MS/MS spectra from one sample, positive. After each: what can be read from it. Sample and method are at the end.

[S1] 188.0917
**++++ > 70 %** 84.0450 [C4H6NO+] / 126.0552 [C6H8NO2+]
**+++ 30–70 %** 128.0708 [C6H10NO2+]
**++ 10–30 %** 111.0444 [C6H7O2+] / 146.0812 [C6H12NO3+] / 188.0917 [C8H14NO4+ precursor]
**+ ≤ 10 %** 82.0658 / 83.0498 [C5H7O+] / 85.0290 [C4H5O2+] / 86.0607 [C4H8NO+] / 96.0450 / 100.0762 / 110.0604 [C6H8NO+] / 114.0554 [C5H8NO2+] / 142.0863 / 152.0708 / 156.0655 [C7H10NO3+] / 170.0812 [C8H12NO3+]
Which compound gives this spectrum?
Composition C8H14NO4+; not identified further. Observed at 1.2 min.

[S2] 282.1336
**++++ > 70 %** 282.1357 [C14H20NO5+ precursor]
**++ 10–30 %** 236.1282 [C13H18NO3+] / 264.0849 / 264.1220
**+ ≤ 10 %** 81.0705 [C6H9+] / 83.0864 [C6H11+] / 93.0705 [C7H9+] / 95.0861 [C7H11+] / 97.0653 [C6H9O+] / 97.1017 [C7H13+] / 100.0763 [C5H10NO+] / 105.0703 [C8H9+] / 107.0860 [C8H11+] / 121.1018 [C9H13+] / 135.1168 [C10H15+] / 147.0810 [C10H11O+] / 149.0967 [C10H13O+] / 151.0755 [C9H11O2+] / 166.0869 [C9H12NO2+] / 178.0870 [C10H12NO2+] / 192.1018 [C11H14NO2+] / 194.0813 [C10H12NO3+] / 194.1182 [C11H16NO2+] / 208.0978 [C11H14NO3+] / 218.0818 [C12H12NO3+] / 218.1177 [C13H16NO2+] / 224.0917 [C11H14NO4+] / 236.0928 [C12H14NO4+] / 237.1244 / 246.0752 / 246.1113 / 246.1330 / 247.2423 / 264.1613 / 265.1190 / 265.2538
What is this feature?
Composition C14H20NO5+; not identified further. Observed at 1.7 min.

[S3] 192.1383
**++++ > 70 %** 119.0494 [C8H7O+] / 192.1383 [C12H18NO+ precursor]
**+ ≤ 10 %** 91.0547 [C7H7+] / 100.0761 [C5H10NO+] / 109.0651 [C7H9O+] / 133.0646 / 146.0956 / 174.0905
Identity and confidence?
Composition C12H18NO+; not identified further. Class: Benzene and substituted derivatives. Observed at 1.9 min.

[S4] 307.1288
**++++ > 70 %** 307.1296 [C15H19N2O5+ precursor]
**++ 10–30 %** 261.1251 [C14H17N2O3+] / 289.1184 [C15H17N2O4+]
**+ ≤ 10 %** 83.0497 [C5H7O+] / 85.0291 [C4H5O2+] / 95.0497 [C6H7O+] / 98.0608 [C5H8NO+] / 99.0448 [C5H7O2+] / 107.0860 [C8H11+] / 109.0650 [C7H9O+] / 110.0606 [C6H8NO+] / 111.0445 [C6H7O2+] / 119.0861 [C9H11+] / 122.0603 [C7H8NO+] / 124.0760 [C7H10NO+] / 131.0860 [C10H11+] / 143.0856 [C11H11+] / 145.1016 [C11H13+] / 159.1168 [C12H15+] / 173.0962 [C12H13O+] / 176.0711 [C10H10NO2+] / 187.0757 [C12H11O2+] / 201.0902 / 218.1178 [C13H16NO2+] / 243.1011 / 244.0979 [C14H14NO3+] / 245.0918 / 245.1285 [C14H17N2O2+] / 246.1123 [C14H16NO3+] / 262.1077 [C14H16NO4+] / 263.1397 [C14H19N2O3+] / 271.1047 / 272.0920 [C15H14NO4+] / 289.0815 / 289.1546 / 290.1033 [C15H16NO5+]
Which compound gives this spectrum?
Composition C15H19N2O5+; not identified further. Observed at 1.9 min.

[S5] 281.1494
**++++ > 70 %** 281.1509 [C14H21N2O4+ precursor]
**++ 10–30 %** 245.1287 [C14H17N2O2+] / 263.1031 / 263.1396 [C14H19N2O3+]
**+ ≤ 10 %** 81.0704 [C6H9+] / 91.0549 [C7H7+] / 105.0704 [C8H9+] / 119.0856 [C9H11+] / 121.1018 [C9H13+] / 123.0800 [C8H11O+] / 124.0760 [C7H10NO+] / 131.0863 [C10H11+] / 136.0622 / 136.0755 [C8H10NO+] / 138.0548 [C7H8NO2+] / 145.1016 [C11H13+] / 147.0806 [C10H11O+] / 159.0804 [C11H11O+] / 161.0965 [C11H13O+] / 175.0755 [C11H11O2+] / 175.1117 [C12H15O+] / 176.1078 [C11H14NO+] / 178.0862 [C10H12NO2+] / 189.0906 [C12H13O2+] / 192.1015 [C11H14NO2+] / 218.0818 [C12H12NO3+] / 218.1185 [C13H16NO2+] / 219.1127 [C12H15N2O2+] / 220.0978 [C12H14NO3+] / 221.1312 / 235.1098 / 236.0922 [C12H14NO4+] / 236.1287 [C13H18NO3+] / 246.0763 / 264.0880 / 264.1244 [C14H18NO4+]
Annotation?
Composition C14H21N2O4+; not identified further. Observed at 1.8 min.

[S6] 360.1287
**++++ > 70 %** 279.0871 [C14H15O6+] / 325.0919 [C15H17O8+]
**+++ 30–70 %** 233.0815 [C13H13O4+] / 261.1111 / 289.1077 / 297.0973 [C14H17O7+] / 307.0813 [C15H15O7+] / 307.1173 / 325.1277 / 343.0989
**++ 10–30 %** 125.0604 [C7H9O2+] / 135.0812 [C9H11O+] / 137.0595 [C8H9O2+] / 147.0807 [C10H11O+] / 163.0757 [C10H11O2+] / 172.0972 [C8H14NO3+] / 173.0955 / 175.0755 [C11H11O2+] / 177.0911 [C11H13O2+] / 189.0910 [C12H13O2+] / 191.0703 [C11H11O3+] / 203.0699 [C12H11O3+] / 205.0859 [C12H13O3+] / 215.0704 [C13H11O3+] / 215.1074 [C14H15O2+] / 217.0862 [C13H13O3+] / 219.1021 [C13H15O3+] / 233.1175 [C14H17O3+] / 235.0970 [C13H15O4+] / 251.0909 / 261.0757 [C14H13O5+] / 279.1223 / 283.0795 / 289.0725 [C15H13O6+] / 324.1081 [C15H18NO7+] / 342.1146
What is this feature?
Composition C15H22NO9+; not identified further. Observed at 1.9 min.

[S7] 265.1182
**++++ > 70 %** 265.1196 [C13H17N2O4+ precursor]
**++ 10–30 %** 126.0551 [C6H8NO2+] / 247.1084 [C13H15N2O3+]
**+ ≤ 10 %** 84.0450 [C4H6NO+] / 95.0495 [C6H7O+] / 105.0703 [C8H9+] / 107.0862 [C8H11+] / 109.0649 [C7H9O+] / 110.0604 [C6H8NO+] / 111.0444 [C6H7O2+] / 119.0859 [C9H11+] / 121.0651 [C8H9O+] / 123.0809 [C8H11O+] / 124.0760 [C7H10NO+] / 131.0860 [C10H11+] / 133.1016 [C10H13+] / 145.0650 [C10H9O+] / 145.1012 [C11H13+] / 159.0804 [C11H11O+] / 159.1170 [C12H15+] / 163.0749 [C10H11O2+] / 174.0917 [C11H12NO+] / 176.1075 [C11H14NO+] / 177.1027 [C10H13N2O+] / 188.0918 [C8H14NO4+] / 201.1274 / 202.0862 [C12H12NO2+] / 203.1183 [C12H15N2O+] / 219.1166 / 220.0969 [C12H14NO3+] / 221.1286 [C12H17N2O2+] / 229.0971 [C13H13N2O2+] / 247.0716 / 247.1472 / 248.0921 [C13H14NO4+] / 248.1281
Annotation?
Composition C13H17N2O4+; not identified further. Observed at 1.5 min.

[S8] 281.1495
**++++ > 70 %** 281.1516 [C14H21N2O4+ precursor]
**++ 10–30 %** 245.1295 [C14H17N2O2+] / 263.1038 / 263.1395 [C14H19N2O3+]
**+ ≤ 10 %** 83.0498 [C5H7O+] / 91.0549 [C7H7+] / 95.0498 [C6H7O+] / 110.0608 [C6H8NO+] / 120.0813 [C8H10N+] / 123.0799 [C8H11O+] / 124.0762 [C7H10NO+] / 133.1013 [C10H13+] / 134.0968 [C9H12N+] / 135.0804 [C9H11O+] / 136.0615 [C4H10NO4+] / 136.0761 [C8H10NO+] / 147.0806 [C10H11O+] / 147.1166 [C11H15+] / 161.0965 [C11H13O+] / 162.0913 [C10H12NO+] / 174.0916 [C11H12NO+] / 175.0754 [C11H11O2+] / 192.1027 [C11H14NO2+] / 207.1147 / 217.0994 / 218.0822 [C12H12NO3+] / 219.1141 [C12H15N2O2+] / 220.0977 [C12H14NO3+] / 235.1085 [C12H15N2O3+] / 236.0928 [C12H14NO4+] / 237.1239 [C12H17N2O3+] / 239.1037 [C11H15N2O4+] / 245.0921 / 246.0766 / 264.0872 / 264.1247 [C14H18NO4+]
Annotation?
Composition C14H21N2O4+; not identified further. Observed at 1.4 min.

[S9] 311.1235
**++++ > 70 %** 311.1245 [C14H19N2O6+ precursor]
**+++ 30–70 %** 293.1136 [C14H17N2O5+]
**++ 10–30 %** 247.1099 / 265.1191 [C13H17N2O4+] / 275.1025 [C14H15N2O4+] / 293.1516 / 294.0946
**+ ≤ 10 %** 86.0969 [C5H12N+] / 93.0707 [C7H9+] / 107.0860 [C8H11+] / 110.0602 [C6H8NO+] / 133.1011 [C10H13+] / 136.0756 [C8H10NO+] / 138.0550 [C7H8NO2+] / 140.0706 [C7H10NO2+] / 159.0808 [C11H11O+] / 161.0598 [C10H9O2+] / 161.0965 [C11H13O+] / 162.0915 [C10H12NO+] / 164.0706 [C9H10NO2+] / 176.1077 [C11H14NO+] / 177.0915 [C11H13O2+] / 187.0766 [C12H11O2+] / 204.1022 [C12H14NO2+] / 209.1170 [C12H17O3+] / 221.1292 [C12H17N2O2+] / 222.1133 [C12H16NO3+] / 231.1124 / 232.0972 [C13H14NO3+] / 248.0919 [C13H14NO4+] / 249.1237 [C13H17N2O3+] / 251.1031 [C12H15N2O4+] / 266.1028 [C13H16NO5+] / 275.1384 / 276.0861 / 293.0764
What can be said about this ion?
Likely formula C14H18N2O6 ([M+H]+, ion C14H19N2O6+). Observed at 1.2 min.

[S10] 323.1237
**++++ > 70 %** 323.1243 [C15H19N2O6+ precursor]
**+++ 30–70 %** 305.1135 [C15H17N2O5+]
**++ 10–30 %** 277.1185 [C14H17N2O4+] / 305.1500
**+ ≤ 10 %** 81.0340 [C5H5O+] / 85.0290 [C4H5O2+] / 87.0446 [C4H7O2+] / 95.0497 [C6H7O+] / 110.0604 [C6H8NO+] / 119.0856 [C9H11+] / 138.0548 [C7H8NO2+] / 143.0852 [C11H11+] / 145.1017 [C11H13+] / 150.0551 [C8H8NO2+] / 159.0808 [C11H11O+] / 160.0760 [C10H10NO+] / 161.0958 [C11H13O+] / 162.0914 [C10H12NO+] / 173.0961 [C12H13O+] / 188.1077 [C12H14NO+] / 190.0862 [C11H12NO2+] / 216.1025 [C13H14NO2+] / 218.0821 [C12H12NO3+] / 232.0960 / 242.0818 [C14H12NO3+] / 244.0978 [C14H14NO3+] / 259.1063 [C11H17NO6+•] / 260.0923 [C14H14NO4+] / 261.1237 [C14H17N2O3+] / 263.1030 [C13H15N2O4+] / 278.1050 / 279.1339 [C14H19N2O4+] / 287.1018 / 287.1322 / 291.0969 / 306.0988 [C15H16NO6+]
Annotation?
Composition C15H19N2O6+; not identified further. Observed at 1.2 min.

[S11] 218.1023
**++++ > 70 %** 126.0552 [C6H8NO2+] / 138.0550 [C7H8NO2+]
**+++ 30–70 %** 84.0450 [C4H6NO+] / 85.0290 [C4H5O2+] / 140.0705 [C7H10NO2+]
**++ 10–30 %** 83.0498 [C5H7O+] / 96.0451 [C5H6NO+] / 98.0605 [C5H8NO+] / 111.0444 [C6H7O2+] / 144.0657 [C6H10NO3+] / 158.0814 [C7H12NO3+] / 168.0655 [C8H10NO3+] / 182.0809 [C9H12NO3+] / 200.0921 [C9H14NO4+]
**+ ≤ 10 %** 86.0608 [C4H8NO+] / 97.0291 [C5H5O2+] / 97.0654 [C6H9O+] / 99.0446 [C5H7O2+] / 100.0763 [C5H10NO+] / 108.0449 [C6H6NO+] / 109.0287 [C6H5O2+] / 110.0603 [C6H8NO+] / 112.0759 [C6H10NO+] / 113.0603 [C6H9O2+] / 114.0551 [C5H8NO2+] / 125.0601 [C7H9O2+] / 127.0393 [C6H7O3+] / 128.0706 [C6H10NO2+] / 141.0549 [C7H9O3+] / 154.0504 [C7H8NO3+] / 156.0658 [C7H10NO3+] / 168.1021 / 172.1126 / 174.0553 / 176.0931 [C7H14NO4+] / 186.0764 [C8H12NO4+]
What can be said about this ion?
Composition C9H16NO5+; not identified further. Observed at 1.0 min.

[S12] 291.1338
**++++ > 70 %** 291.1349 [C15H19N2O4+ precursor]
**++ 10–30 %** 273.1233 [C15H17N2O3+]
**+ ≤ 10 %** 95.0497 [C6H7O+] / 97.0288 [C5H5O2+] / 110.0606 [C6H8NO+] / 131.0859 [C10H11+] / 133.1011 [C10H13+] / 134.0608 [C8H8NO+] / 136.0754 [C8H10NO+] / 137.0714 [C7H9N2O+] / 140.0707 [C7H10NO2+] / 143.0852 [C11H11+] / 145.0649 [C10H9O+] / 147.0807 [C10H11O+] / 151.0758 [C9H11O2+] / 157.1015 [C12H13+] / 159.0804 [C11H11O+] / 161.0963 [C11H13O+] / 179.0815 [C9H11N2O2+] / 185.0963 [C13H13O+] / 189.0911 [C12H13O2+] / 193.0976 [C10H13N2O2+] / 199.1114 [C14H15O+] / 230.1170 / 231.1145 / 231.1352 / 232.0969 [C13H14NO3+] / 245.1310 / 247.1089 [C13H15N2O3+] / 247.1440 [C14H19N2O2+] / 249.1447 / 255.1126 [C15H15N2O2+] / 273.0876 / 273.1544 / 274.1078 [C15H16NO4+] / 274.1444
Annotation?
Composition C15H19N2O4+; not identified further. Observed at 1.7 min.

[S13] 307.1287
**++++ > 70 %** 307.1297 [C15H19N2O5+ precursor]
**++ 10–30 %** 289.1183 [C15H17N2O4+]
**+ ≤ 10 %** 83.0496 [C5H7O+] / 85.0291 [C4H5O2+] / 93.0702 [C7H9+] / 95.0495 [C6H7O+] / 97.0652 [C6H9O+] / 99.0447 [C5H7O2+] / 105.0701 [C8H9+] / 111.0443 [C6H7O2+] / 119.0857 [C9H11+] / 121.0651 [C8H9O+] / 122.0603 [C7H8NO+] / 143.0850 [C11H11+] / 147.0810 [C10H11O+] / 152.0704 [C8H10NO2+] / 161.0602 [C10H9O2+] / 168.1022 [C9H14NO2+] / 173.0961 [C12H13O+] / 201.0910 [C13H13O2+] / 215.0698 / 228.0995 / 243.1136 [C14H15N2O2+] / 244.0971 [C14H14NO3+] / 245.1287 [C14H17N2O2+] / 247.1081 [C13H15N2O3+] / 261.0814 / 261.1232 [C14H17N2O3+] / 263.1022 / 263.1389 [C14H19N2O3+] / 271.1063 / 272.0900 / 279.1356 [C14H19N2O4+] / 289.0820 / 289.1506 / 290.1047
Best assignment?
Composition C15H19N2O5+; not identified further. Observed at 1.2 min.

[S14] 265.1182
**++++ > 70 %** 265.1199 [C13H17N2O4+ precursor]
**++ 10–30 %** 247.1084 [C13H15N2O3+]
**+ ≤ 10 %** 84.0449 [C4H6NO+] / 91.0549 [C7H7+] / 99.0446 [C5H7O2+] / 105.0701 [C8H9+] / 107.0858 [C8H11+] / 110.0606 [C6H8NO+] / 111.0446 [C6H7O2+] / 126.0550 [C6H8NO2+] / 131.0855 [C10H11+] / 135.0809 [C9H11O+] / 145.0652 [C10H9O+] / 145.1016 [C11H13+] / 147.0806 [C10H11O+] / 149.0961 [C10H13O+] / 159.0808 [C11H11O+] / 161.0961 [C11H13O+] / 163.0753 [C10H11O2+] / 173.0959 [C12H13O+] / 176.1069 [C11H14NO+] / 177.0907 [C11H13O2+] / 187.1116 / 188.0916 [C8H14NO4+] / 191.0695 / 202.0868 [C12H12NO2+] / 203.1194 [C12H15N2O+] / 204.1022 [C12H14NO2+] / 219.1138 [C12H15N2O2+] / 219.1390 / 220.0978 [C12H14NO3+] / 221.1284 [C12H17N2O2+] / 229.0977 [C13H13N2O2+] / 230.0811 [C13H12NO3+] / 247.1465 / 248.0905
What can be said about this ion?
Composition C13H17N2O4+; not identified further. Observed at 1.2 min.

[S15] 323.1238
**++++ > 70 %** 323.1240 [C15H19N2O6+ precursor]
**+++ 30–70 %** 305.1132 [C15H17N2O5+]
**++ 10–30 %** 277.1176 / 287.1009 / 305.1495 / 306.0979 [C15H16NO6+]
**+ ≤ 10 %** 95.0496 [C6H7O+] / 99.0444 [C5H7O2+] / 110.0604 [C6H8NO+] / 122.0603 [C7H8NO+] / 124.0760 [C7H10NO+] / 133.0650 [C9H9O+] / 138.0553 [C7H8NO2+] / 143.0856 [C11H11+] / 145.1010 [C11H13+] / 152.0703 [C8H10NO2+] / 161.0962 [C11H13O+] / 173.0956 [C12H13O+] / 175.0753 [C11H11O2+] / 188.1077 [C12H14NO+] / 189.0905 / 216.1013 / 217.0867 [C13H13O3+] / 232.0977 [C13H14NO3+] / 233.1276 / 234.1132 [C13H16NO3+] / 241.0846 / 259.1057 [C11H17NO6+•] / 260.0922 [C14H14NO4+] / 261.1237 [C14H17N2O3+] / 262.1074 [C14H16NO4+] / 263.1033 [C13H15N2O4+] / 278.1024 [C14H16NO5+] / 288.0868 [C15H14NO5+] / 291.0981 [C14H15N2O5+] / 306.1304
What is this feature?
Composition C15H19N2O6+; not identified further. Observed at 1.8 min.

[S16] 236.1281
**++++ > 70 %** 236.1278 [C13H18NO3+ precursor]
**+ ≤ 10 %** 84.0448 [C4H6NO+] / 88.0761 [C4H10NO+] / 91.0545 [C7H7+] / 98.0604 [C5H8NO+] / 99.0443 [C5H7O2+] / 110.0602 [C6H8NO+] / 111.0442 [C6H7O2+] / 118.0500 [C4H8NO3+] / 124.0758 [C7H10NO+] / 126.0554 [C6H8NO2+] / 132.0656 [C5H10NO3+] / 134.0963 [C9H12N+] / 138.0546 [C7H8NO2+] / 140.0704 [C7H10NO2+] / 141.0544 [C7H9O3+] / 146.0962 [C10H12N+] / 150.0917 [C9H12NO+] / 162.0914 [C10H12NO+] / 168.0648 / 174.0912 [C11H12NO+] / 174.1274 [C12H16N+] / 176.0702 [C10H10NO2+] / 176.1063 / 178.0862 [C10H12NO2+] / 186.0756 / 190.0861 [C11H12NO2+] / 190.1211 / 192.1018 [C11H14NO2+] / 200.1073 [C13H14NO+] / 201.0754 / 204.0868 / 218.0814 / 218.1004 / 218.1179 [C13H16NO2+] / 218.1539
Which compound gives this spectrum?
Composition C13H18NO3+; not identified further. Observed at 1.1 min.

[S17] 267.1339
**++++ > 70 %** 267.1351 [C13H19N2O4+ precursor]
**++ 10–30 %** 249.1239 [C13H17N2O3+]
**+ ≤ 10 %** 85.0291 [C4H5O2+] / 91.0548 [C7H7+] / 93.0704 [C7H9+] / 98.0603 [C5H8NO+] / 107.0863 [C8H11+] / 109.0654 [C7H9O+] / 110.0602 [C6H8NO+] / 119.0859 [C9H11+] / 120.0810 [C8H10N+] / 121.0652 [C8H9O+] / 124.0753 [C7H10NO+] / 133.1016 [C10H13+] / 135.0807 [C9H11O+] / 136.0755 [C8H10NO+] / 138.0914 [C8H12NO+] / 147.0803 [C10H11O+] / 161.0958 [C11H13O+] / 178.0857 / 179.0824 [C9H11N2O2+] / 179.1064 [C11H15O2+] / 189.0899 / 204.1013 / 205.1347 [C12H17N2O+] / 206.1174 [C12H16NO2+] / 208.0966 [C11H14NO3+] / 221.0935 [C11H13N2O3+] / 221.1291 [C12H17N2O2+] / 222.0763 [C11H12NO4+] / 222.1125 [C12H16NO3+] / 231.1151 / 232.0961 / 239.1038 [C11H15N2O4+] / 249.0881 / 250.1064
What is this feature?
Composition C13H19N2O4+; not identified further. Observed at 1.2 min.

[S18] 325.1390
**++++ > 70 %** 325.1407 [C15H21N2O6+ precursor]
**+++ 30–70 %** 307.1292 [C15H19N2O5+]
**++ 10–30 %** 261.1232 [C14H17N2O3+] / 279.0968 / 279.1342 [C14H19N2O4+] / 289.1184 [C15H17N2O4+] / 307.0925 / 308.1151
**+ ≤ 10 %** 105.0703 [C8H9+] / 110.0607 [C6H8NO+] / 121.0655 [C8H9O+] / 124.0761 [C7H10NO+] / 140.0708 [C7H10NO2+] / 161.0967 [C11H13O+] / 163.0755 [C10H11O2+] / 168.0658 [C8H10NO3+] / 173.0966 [C12H13O+] / 187.0758 [C12H11O2+] / 189.0909 [C12H13O2+] / 190.0860 [C11H12NO2+] / 191.1057 / 192.1021 [C11H14NO2+] / 215.1076 [C14H15O2+] / 218.0813 [C12H12NO3+] / 218.1180 [C13H16NO2+] / 234.1129 [C13H16NO3+] / 236.0926 [C12H14NO4+] / 262.1081 [C14H16NO4+] / 263.1034 [C13H15N2O4+] / 263.1396 [C14H19N2O3+] / 265.1176 / 280.1159 / 281.1128 / 289.0762 / 290.1048 / 308.0776
What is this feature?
Composition C15H21N2O6+; not identified further. Observed at 1.6 min.

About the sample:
Source given for the study: environmental samples
Instrument: Q Exactive
Preparation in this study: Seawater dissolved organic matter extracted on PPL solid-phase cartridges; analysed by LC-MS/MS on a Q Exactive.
Extract: PPL solid phase extraction
Setting: coastal survey (MBHUI)
Material: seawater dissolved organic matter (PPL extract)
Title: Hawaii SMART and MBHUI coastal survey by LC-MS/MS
